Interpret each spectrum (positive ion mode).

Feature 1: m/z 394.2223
243.139:151 (C16H19O2+) / 257.152:146 / 271.169:206 / 285.149:217 (C18H21O3+) / 285.185:233 (C19H25O2+) / 295.170:234 (C20H23O2+ (loss of CH9NO4)) / 299.165:205 (C19H23O3+ (loss of C2H9NO3)) / 313.144:233 (C19H21O4+ (loss of C2H11NO2)) / 313.181:488 (C20H25O3+ (loss of CH7NO3)) / 317.175:222 (C19H25O4+ (loss of C2H7NO2)) / 331.154:439 (C19H23O5+ (loss of C2H9NO)) / 331.191:574 (C20H27O4+ (loss of CH5NO2)) / 341.175:463 (C21H25O4+ (loss of 2 H2O + NH3)) / 359.148:439 / 359.186:999 (C21H27O5+ (loss of H2O + NH3)) / 377.158:609 / 377.197:769 (C21H29O6+ (loss of NH3)) / 394.222:196 (C21H32NO6+ (precursor))
Which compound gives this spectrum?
Likely formula C21H28O6 ([M+NH4]+, ion C21H32NO6+). tR 7.7 min.

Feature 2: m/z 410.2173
133.101:183 (C10H13+) / 269.154:188 (C18H21O2+) / 283.169:206 (C19H23O2+) / 297.149:194 (C19H21O3+) / 301.180:219 (C19H25O3+) / 311.164:306 (C20H23O3+ (loss of CH9NO4)) / 315.159:233 (C19H23O4+ (loss of C2H9NO3)) / 329.175:567 (C20H25O4+ (loss of CH7NO3)) / 333.170:349 (C19H25O5+ (loss of C2H7NO2)) / 347.185:519 (C20H27O5+ (loss of CH5NO2)) / 357.169:396 / 357.207:181 / 361.166:196 (C20H25O6+ (loss of CH7NO)) / 375.143:205 / 375.180:999 (C21H27O6+ (loss of H2O + NH3)) / 375.218:193 / 393.151:181 / 393.192:702 (C21H29O7+ (loss of NH3))
What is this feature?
Likely formula C21H28O7 ([M+NH4]+, ion C21H32NO7+). tR 7.7 min.

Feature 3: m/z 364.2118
171.117:119 (C13H15+) / 223.148:144 (C17H19+) / 255.138:181 (C17H19O2+) / 255.174:188 / 269.154:141 (C18H21O2+ (loss of C2H9NO3)) / 273.185:391 (C18H25O2+ (loss of C2H5NO3)) / 283.133:228 (C18H19O3+ (loss of C2H11NO2)) / 283.170:366 (C19H23O2+ (loss of CH7NO3)) / 285.185:157 (C19H25O2+ (loss of CH5NO3)) / 287.165:143 (C18H23O3+ (loss of C2H7NO2)) / 301.144:376 (C18H21O4+ (loss of C2H9NO)) / 301.180:402 (C19H25O3+ (loss of CH5NO2)) / 311.165:314 (C20H23O3+ (loss of 2 H2O + NH3)) / 329.138:411 / 329.175:786 (C20H25O4+ (loss of H2O + NH3)) / 346.169:131 / 347.148:471 / 347.186:999 (C20H27O5+ (loss of NH3))
Which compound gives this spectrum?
Likely formula C20H26O5 ([M+NH4]+, ion C20H30NO5+). tR 7.7 min.

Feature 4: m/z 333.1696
119.086:225 (C9H11+) / 157.101:270 / 159.117:211 (C12H15+) / 171.117:293 (C13H15+) / 185.133:229 (C14H17+) / 187.112:201 (C13H15O+) / 199.148:195 / 213.128:191 (C15H17O+) / 227.143:219 (C16H19O+) / 241.158:214 / 255.137:229 / 269.154:549 (C18H21O2+ (loss of CH2O2 + H2O)) / 273.149:255 (C17H21O3+ (loss of C2H4O2)) / 287.165:567 (C18H23O3+ (loss of CH2O2)) / 297.149:214 (C19H21O3+ (loss of 2 H2O)) / 315.159:797 (C19H23O4+ (loss of H2O)) / 315.195:290 / 333.169:999 (C19H25O5+ (precursor))
Which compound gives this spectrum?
The ion is C19H25O5+. tR 7.8 min.

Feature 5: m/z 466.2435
107.086:294 (C8H11+) / 119.086:262 (C9H11+) / 121.101:265 (C9H13+) / 147.117:248 (C11H15+) / 173.096:244 / 325.181:245 (C21H25O3+) / 339.194:258 / 343.191:234 (C21H27O4+) / 357.206:291 (C22H29O4+) / 367.190:386 / 371.185:296 (C22H27O5+ (loss of C2H9NO3)) / 385.202:667 (C23H29O5+ (loss of CH7NO3)) / 403.173:240 / 403.217:310 / 413.192:608 / 431.209:999 (C24H31O7+ (loss of H2O + NH3)) / 448.270:781 / 449.225:393
What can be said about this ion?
Likely formula C24H32O8 ([M+NH4]+, ion C24H36NO8+). tR 7.8 min.

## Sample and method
Source given for the study: environmental samples
Mass spectrometer: Q Exactive
Preparation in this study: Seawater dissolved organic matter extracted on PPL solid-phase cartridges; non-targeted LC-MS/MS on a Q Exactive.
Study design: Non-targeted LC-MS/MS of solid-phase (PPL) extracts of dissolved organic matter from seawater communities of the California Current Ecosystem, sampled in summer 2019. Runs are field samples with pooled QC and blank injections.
Sample: material: seawater dissolved organic matter, PPL extract; setting: California Current Ecosystem, summer 2019; extract: PPL solid-phase extraction
Study: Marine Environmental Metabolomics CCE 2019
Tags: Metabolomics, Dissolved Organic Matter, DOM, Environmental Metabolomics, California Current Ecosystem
